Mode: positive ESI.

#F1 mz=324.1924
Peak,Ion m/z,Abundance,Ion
1,82.065,3,
2,101.060,3,
3,107.061,4,
4,189.103,6,C11H13N2O+ loss of C5H13NO3
5,207.113,100,C11H15N2O2+ loss of C5H11NO2
6,208.117,12,
7,260.103,3,
8,278.114,4,
9,279.171,7,C15H23N2O3+ loss of CH3NO
10,306.182,6,C16H24N3O3+ loss of H2O
Assignment: Tentative composition C16H26N3O4+. Confidence 0.79. Observed at 1.9 min.

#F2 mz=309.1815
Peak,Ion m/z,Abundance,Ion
1,55.055,3,C4H7+
2,57.071,2,C4H9+
3,70.066,5,C4H8N+
4,72.081,5,C4H10N+
5,84.081,28,C5H10N+
6,85.065,3,C5H9O+
7,86.097,10,C5H12N+
8,96.045,10,C5H6NO+
9,101.060,7,C5H9O2+
10,102.092,4,C5H12NO+
11,110.060,2,C6H8NO+ loss of C10H17NO3
12,116.071,2,C5H10NO2+ loss of C11H15NO2
13,120.081,3,C8H10N+ loss of C8H15NO4
14,129.103,6,C6H13N2O+ loss of C10H12O3
15,130.087,29,C6H12NO2+ loss of C10H13NO2
16,131.090,3,
17,136.076,3,C8H10NO+ loss of C8H15NO3
18,152.144,3,C10H18N+ loss of C6H7NO4
19,163.123,3,C10H15N2+ loss of C6H10O4
20,167.082,2,C8H11N2O2+ loss of C8H14O2
21,182.081,3,C9H12NO3+ loss of C7H13NO
22,184.097,5,C9H14NO3+ loss of C7H11NO
23,191.119,3,C11H15N2O+ loss of C5H10O3
24,209.129,6,C11H17N2O2+ loss of C5H8O2
25,211.107,2,
26,214.144,3,C11H20NO3+ loss of C5H5NO
27,225.124,3,C11H17N2O3+ loss of C5H8O
28,233.014,5,
29,246.077,7,
30,249.124,3,C13H17N2O3+ loss of C3H8O
31,261.008,5,
32,263.140,2,C14H19N2O3+ loss of C2H6O
33,291.135,3,
34,293.114,2,
35,293.150,2,C15H21N2O4+ loss of CH4
36,309.181,100,C16H25N2O4+ (precursor)
Assignment: Tentative composition C16H25N2O4+. Confidence 0.74. Observed at 1.9 min.

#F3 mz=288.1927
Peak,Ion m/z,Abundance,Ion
1,70.066,3,
2,72.081,14,C4H10N+
3,75.056,13,C2H7N2O+
4,84.081,3,
5,86.097,28,C5H12N+
6,87.100,2,
7,116.071,4,
8,118.087,8,C5H12NO2+ loss of C8H14N2O2
9,129.103,6,C6H13N2O+ loss of C7H13NO3
10,130.087,4,
11,143.118,100,C7H15N2O+ loss of C6H11NO3
12,144.103,3,
13,144.122,9,
14,171.113,16,C8H15N2O2+ loss of C5H11NO2
Assignment: Likely formula C13H25N3O4 ([M+H]+, ion C13H26N3O4+). Confidence 0.97. Observed at 1.9 min.
Chance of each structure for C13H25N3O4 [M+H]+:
- Gly-Ile-Val, CCC(C)C(NC(=O)CN)C(=O)NC(C(=O)O)C(C)C 23%
- Gly-Leu-Val, CC(C)CC(NC(=O)CN)C(=O)NC(C(=O)O)C(C)C 7%
- other 70%

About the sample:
Organism or sample type: Homo sapiens
MS platform: Q Exactive
Preparation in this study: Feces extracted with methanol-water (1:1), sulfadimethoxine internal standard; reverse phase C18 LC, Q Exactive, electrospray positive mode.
Material: feces
Treatment: vegan diet
Extract: methanol-water (1:1)
Material form: lyophilized
Method: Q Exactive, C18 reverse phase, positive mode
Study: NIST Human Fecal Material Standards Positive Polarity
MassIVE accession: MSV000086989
